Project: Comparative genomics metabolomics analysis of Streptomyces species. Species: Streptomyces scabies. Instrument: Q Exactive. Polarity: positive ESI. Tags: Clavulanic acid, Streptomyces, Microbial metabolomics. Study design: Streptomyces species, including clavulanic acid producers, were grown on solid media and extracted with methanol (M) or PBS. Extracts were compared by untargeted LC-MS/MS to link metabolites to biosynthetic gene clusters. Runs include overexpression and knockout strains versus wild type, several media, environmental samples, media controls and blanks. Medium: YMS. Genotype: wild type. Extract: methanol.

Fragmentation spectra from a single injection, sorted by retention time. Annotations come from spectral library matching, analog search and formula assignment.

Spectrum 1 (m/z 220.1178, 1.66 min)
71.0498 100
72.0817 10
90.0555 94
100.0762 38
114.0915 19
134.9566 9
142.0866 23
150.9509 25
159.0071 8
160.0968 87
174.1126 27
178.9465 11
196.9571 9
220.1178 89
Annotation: Likely formula C9H17NO5 ([M+H]+, ion C9H18NO5+). Confidence 0.93.
Structure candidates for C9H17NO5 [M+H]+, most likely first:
  pantothenic acid, CC(C)(CO)C(O)C(=O)NCCC(=O)O, p=0.26
  something else, p=0.74

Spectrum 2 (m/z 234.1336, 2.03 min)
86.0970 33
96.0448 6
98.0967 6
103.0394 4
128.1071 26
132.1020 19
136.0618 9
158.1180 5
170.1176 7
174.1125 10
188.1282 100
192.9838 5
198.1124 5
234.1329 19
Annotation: Likely formula C10H19NO5 ([M+H]+, ion C10H20NO5+). Likely class: Carboxylic acids and derivatives. Confidence 0.95.
Structure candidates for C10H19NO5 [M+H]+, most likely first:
  CC(C)CC(NCC(O)CC(=O)O)C(=O)O (in silico), p=0.16
  CC(C)CC(NCCC(O)C(=O)O)C(=O)O, p=0.11
  something else, p=0.73

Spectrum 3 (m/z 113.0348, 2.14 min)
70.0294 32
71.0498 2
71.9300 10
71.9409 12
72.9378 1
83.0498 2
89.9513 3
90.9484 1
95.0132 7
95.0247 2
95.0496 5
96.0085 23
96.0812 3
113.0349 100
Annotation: Likely formula C4H4N2O2 ([M+H]+, ion C4H5N2O2+). Confidence 0.95.
Structure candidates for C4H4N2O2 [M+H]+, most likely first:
  Uracil, O=c1cc[nH]c(=O)[nH]1, p=0.31
  something else, p=0.69

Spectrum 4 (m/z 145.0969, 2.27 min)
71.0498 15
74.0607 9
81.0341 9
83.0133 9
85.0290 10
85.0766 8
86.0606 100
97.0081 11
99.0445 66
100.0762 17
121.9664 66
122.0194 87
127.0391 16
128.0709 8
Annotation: The ion is C6H13N2O2+. Confidence 1.00.

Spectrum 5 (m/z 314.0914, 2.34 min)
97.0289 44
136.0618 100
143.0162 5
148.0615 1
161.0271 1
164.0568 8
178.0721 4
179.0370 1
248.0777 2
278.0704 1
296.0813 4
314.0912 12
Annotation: [M+H]+, C11H15N5O4S, CS(=O)CC1OC(n2cnc3c(N)ncnc32)C(O)C1O, 5'-Deoxy-5'-(methylsulfinyl)adenosine [level 2]. Belongs to 5'-deoxyribonucleosides.

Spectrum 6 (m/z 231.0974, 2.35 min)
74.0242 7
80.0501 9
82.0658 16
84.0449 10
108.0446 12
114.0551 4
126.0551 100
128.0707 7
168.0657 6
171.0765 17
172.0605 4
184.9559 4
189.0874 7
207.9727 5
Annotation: Likely formula C9H14N2O5 ([M+H]+, ion C9H15N2O5+). Likely class: Carboxylic acids and derivatives. Confidence 0.85.

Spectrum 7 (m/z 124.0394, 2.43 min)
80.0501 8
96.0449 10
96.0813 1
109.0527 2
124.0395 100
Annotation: Likely formula C6H5NO2 ([M+H]+, ion C6H6NO2+). Likely class: Pyridines and derivatives. Confidence 0.97.
Structure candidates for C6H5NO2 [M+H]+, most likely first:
  nicotinic acid, O=C(O)c1cccnc1, p=0.49
  Isonicotinic acid, O=C(O)c1ccncc1, p=0.11
  something else, p=0.40

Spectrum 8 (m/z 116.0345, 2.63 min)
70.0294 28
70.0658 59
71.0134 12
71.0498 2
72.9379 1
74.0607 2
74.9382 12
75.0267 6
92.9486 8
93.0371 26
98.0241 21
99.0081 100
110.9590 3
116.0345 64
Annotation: Likely formula C4H5NO3 ([M+H]+, ion C4H6NO3+). Confidence 0.96.
Structure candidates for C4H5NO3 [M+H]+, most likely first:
  Maleamic acid, NC(=O)C=CC(=O)O, p=0.35
  1H-pyrrole-2,3,5-triol, Oc1cc(O)c(O)[nH]1, p=0.04
  4-hydroxy-2-oxobut-3-enamide, NC(=O)C(=O)C=CO, p=0.04
  something else, p=0.57

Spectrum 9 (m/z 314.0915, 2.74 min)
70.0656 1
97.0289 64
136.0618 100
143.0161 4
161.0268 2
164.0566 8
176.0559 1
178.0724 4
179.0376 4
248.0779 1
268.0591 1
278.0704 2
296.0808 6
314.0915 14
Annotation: [M+H]+, C11H15N5O4S, CS(=O)CC1OC(n2cnc3c(N)ncnc32)C(O)C1O, 5'-Deoxy-5'-(methylsulfinyl)adenosine [level 2]

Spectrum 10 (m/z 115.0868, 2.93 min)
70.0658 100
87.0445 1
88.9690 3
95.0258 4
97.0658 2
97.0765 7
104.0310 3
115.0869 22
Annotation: The ion is C5H11N2O+. Likely class: Carboxylic acids and derivatives. Confidence 1.00.
Structure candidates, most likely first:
  3-aminopiperidin-2-one, NC1CCCNC1=O as [M+H]+, p=0.34
  Ornithine, NCCCC(N)C(=O)O as [M+H-H2O]+, p=0.28
  prolinamide, NC(=O)C1CCCN1 as [M+H]+, p=0.07
  something else, p=0.31

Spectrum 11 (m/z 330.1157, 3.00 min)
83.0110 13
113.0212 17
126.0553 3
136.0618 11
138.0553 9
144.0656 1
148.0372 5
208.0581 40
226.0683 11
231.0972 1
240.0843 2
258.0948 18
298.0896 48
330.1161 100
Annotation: Likely formula C12H21NO8 ([M+Na]+, ion C12H21NNaO8+). Likely class: Organooxygen compounds. Confidence 0.98.
Structure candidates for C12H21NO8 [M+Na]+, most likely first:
  COC1OC(CO)C(O)C(OC(C)C(=O)O)C1NC(C)=O, p=0.49
  something else, p=0.51

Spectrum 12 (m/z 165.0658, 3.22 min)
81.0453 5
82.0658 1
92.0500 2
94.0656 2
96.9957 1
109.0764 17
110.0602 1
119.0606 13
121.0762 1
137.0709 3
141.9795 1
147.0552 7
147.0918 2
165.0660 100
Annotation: The ion is C8H9N2O2+. Confidence 1.00.

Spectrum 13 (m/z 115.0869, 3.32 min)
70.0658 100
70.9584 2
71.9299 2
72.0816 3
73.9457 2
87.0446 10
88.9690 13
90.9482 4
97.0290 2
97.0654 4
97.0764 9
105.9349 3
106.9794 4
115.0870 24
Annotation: The ion is C5H11N2O+. Possibly formed in the source. Confidence 0.95.

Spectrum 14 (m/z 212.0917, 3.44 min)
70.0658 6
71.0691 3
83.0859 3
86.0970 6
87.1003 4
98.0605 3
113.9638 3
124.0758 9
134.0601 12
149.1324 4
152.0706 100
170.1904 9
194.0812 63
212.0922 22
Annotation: Likely formula C10H13NO4 ([M+H]+, ion C10H14NO4+). Confidence 0.94.
Structure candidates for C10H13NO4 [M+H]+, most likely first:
  CC(=O)OCc1c(CO)cnc(C)c1O, p=0.08
  CC(=O)OCc1cnc(C)c(O)c1CO (in silico), p=0.03
  something else, p=0.89

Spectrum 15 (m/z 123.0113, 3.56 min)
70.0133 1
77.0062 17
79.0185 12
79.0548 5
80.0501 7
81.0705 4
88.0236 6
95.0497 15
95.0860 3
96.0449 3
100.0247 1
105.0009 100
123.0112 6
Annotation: Likely formula C3H6O3S ([M+H]+, ion C3H7O3S+). Confidence 0.97.

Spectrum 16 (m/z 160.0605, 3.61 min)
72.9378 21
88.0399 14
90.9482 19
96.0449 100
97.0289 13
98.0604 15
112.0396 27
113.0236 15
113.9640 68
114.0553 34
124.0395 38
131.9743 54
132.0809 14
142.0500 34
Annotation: The ion is C6H10NO4+. Confidence 1.00.

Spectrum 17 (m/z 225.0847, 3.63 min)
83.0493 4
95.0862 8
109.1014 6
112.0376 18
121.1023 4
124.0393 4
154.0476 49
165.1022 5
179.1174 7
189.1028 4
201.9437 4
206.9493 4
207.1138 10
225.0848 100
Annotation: Likely formula C8H14N2O4 ([M+Na]+, ion C8H14N2NaO4+). Confidence 0.91.
Structure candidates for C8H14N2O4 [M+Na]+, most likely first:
  Hydroxyprolyl-Alanine, CC(NC(=O)C1CC(O)CN1)C(=O)O, p=0.11
  2-[[(2S)-2-acetamidopropanoyl]amino]propanoic acid, CC(=O)NC(C)C(=O)NC(C)C(=O)O, p=0.11
  something else, p=0.78

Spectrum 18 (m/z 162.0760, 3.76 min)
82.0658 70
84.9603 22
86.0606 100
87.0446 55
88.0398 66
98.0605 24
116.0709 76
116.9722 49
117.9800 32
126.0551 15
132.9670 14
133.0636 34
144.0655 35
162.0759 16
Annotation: The ion is C6H12NO4+. Confidence 1.00.

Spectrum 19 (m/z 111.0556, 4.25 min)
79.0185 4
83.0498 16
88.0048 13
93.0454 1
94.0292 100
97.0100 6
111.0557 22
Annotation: Likely formula C5H6N2O ([M+H]+, ion C5H7N2O+). Confidence 0.95.

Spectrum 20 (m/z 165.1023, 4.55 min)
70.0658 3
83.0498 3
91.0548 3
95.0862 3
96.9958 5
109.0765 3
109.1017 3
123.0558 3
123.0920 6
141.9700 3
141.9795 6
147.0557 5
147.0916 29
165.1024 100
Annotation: The ion is C9H13N2O+. Confidence 0.98.

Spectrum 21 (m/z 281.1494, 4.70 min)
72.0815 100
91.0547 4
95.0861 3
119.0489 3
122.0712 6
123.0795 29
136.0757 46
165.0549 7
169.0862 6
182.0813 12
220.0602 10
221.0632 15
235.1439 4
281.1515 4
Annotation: Likely formula C14H20N2O4 ([M+H]+, ion C14H21N2O4+). Likely class: Carboxylic acids and derivatives. Confidence 0.97.

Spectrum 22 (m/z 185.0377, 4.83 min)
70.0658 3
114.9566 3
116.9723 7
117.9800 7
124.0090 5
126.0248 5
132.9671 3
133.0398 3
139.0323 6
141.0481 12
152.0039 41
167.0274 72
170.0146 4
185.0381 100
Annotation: Likely formula C7H8N2O2S ([M+H]+, ion C7H9N2O2S+). Confidence 0.93.
Structure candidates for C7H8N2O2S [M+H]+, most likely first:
  3-amino-2-methylsulfanylpyridine-4-carboxylic acid, CSc1nccc(C(=O)O)c1N, p=0.23
  3-(2-methylsulfanyl-1H-imidazol-5-yl)prop-2-enoic acid, CSc1ncc(C=CC(=O)O)[nH]1, p=0.07
  something else, p=0.70

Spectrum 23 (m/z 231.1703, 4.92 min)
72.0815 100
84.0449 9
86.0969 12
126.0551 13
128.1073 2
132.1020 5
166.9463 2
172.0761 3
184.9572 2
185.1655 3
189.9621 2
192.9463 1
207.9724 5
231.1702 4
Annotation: Likely formula C11H22N2O3 ([M+H]+, ion C11H23N2O3+). Likely class: Carboxylic acids and derivatives. Confidence 0.99.

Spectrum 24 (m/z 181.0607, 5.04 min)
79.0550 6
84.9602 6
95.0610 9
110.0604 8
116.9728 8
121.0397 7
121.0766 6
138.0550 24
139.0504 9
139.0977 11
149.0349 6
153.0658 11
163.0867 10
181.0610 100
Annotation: The ion is C8H9N2O3+. Confidence 0.99.

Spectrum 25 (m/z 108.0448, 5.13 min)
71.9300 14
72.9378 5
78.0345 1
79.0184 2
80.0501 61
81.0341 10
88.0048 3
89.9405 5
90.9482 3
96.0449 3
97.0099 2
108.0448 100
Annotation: The ion is C6H6NO+. Confidence 1.00.

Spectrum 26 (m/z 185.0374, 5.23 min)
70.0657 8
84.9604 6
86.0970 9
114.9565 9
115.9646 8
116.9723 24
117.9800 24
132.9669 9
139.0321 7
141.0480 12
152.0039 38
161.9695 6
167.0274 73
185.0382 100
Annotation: Likely formula C7H8N2O2S ([M+H]+, ion C7H9N2O2S+). Confidence 0.92.
Structure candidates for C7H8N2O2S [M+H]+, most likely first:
  3-amino-2-methylsulfanylpyridine-4-carboxylic acid, CSc1nccc(C(=O)O)c1N, p=0.23
  3-(2-methylsulfanyl-1H-imidazol-5-yl)prop-2-enoic acid, CSc1ncc(C=CC(=O)O)[nH]1, p=0.07
  something else, p=0.70

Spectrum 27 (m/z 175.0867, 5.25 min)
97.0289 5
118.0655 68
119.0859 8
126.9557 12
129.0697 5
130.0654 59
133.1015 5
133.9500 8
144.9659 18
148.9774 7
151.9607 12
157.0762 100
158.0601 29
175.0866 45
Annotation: Likely formula C10H10N2O ([M+H]+, ion C10H11N2O+). Confidence 0.96.
Structure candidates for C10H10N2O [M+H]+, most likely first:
  2-amino-1-(1H-indol-3-yl)ethanone, NCC(=O)c1c[nH]c2ccccc12, p=0.33
  something else, p=0.67

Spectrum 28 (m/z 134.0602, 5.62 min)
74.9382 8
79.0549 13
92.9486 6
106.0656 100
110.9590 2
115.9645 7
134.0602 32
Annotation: The ion is C8H8NO+. Confidence 0.99.

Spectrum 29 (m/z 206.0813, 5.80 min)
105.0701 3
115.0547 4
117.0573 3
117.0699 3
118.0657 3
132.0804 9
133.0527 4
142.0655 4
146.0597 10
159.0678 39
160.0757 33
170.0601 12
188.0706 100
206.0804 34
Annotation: Likely formula C11H11NO3 ([M+H]+, ion C11H12NO3+). Confidence 0.93.

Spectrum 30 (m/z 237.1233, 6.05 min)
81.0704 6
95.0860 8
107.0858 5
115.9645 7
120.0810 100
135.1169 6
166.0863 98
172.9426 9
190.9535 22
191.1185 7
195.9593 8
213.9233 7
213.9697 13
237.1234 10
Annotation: Likely formula C12H16N2O3 ([M+H]+, ion C12H17N2O3+). Confidence 0.94.
Structure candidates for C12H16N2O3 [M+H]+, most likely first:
  Ala-phe, CC(N)C(=O)NC(Cc1ccccc1)C(=O)O, p=0.29
  something else, p=0.71
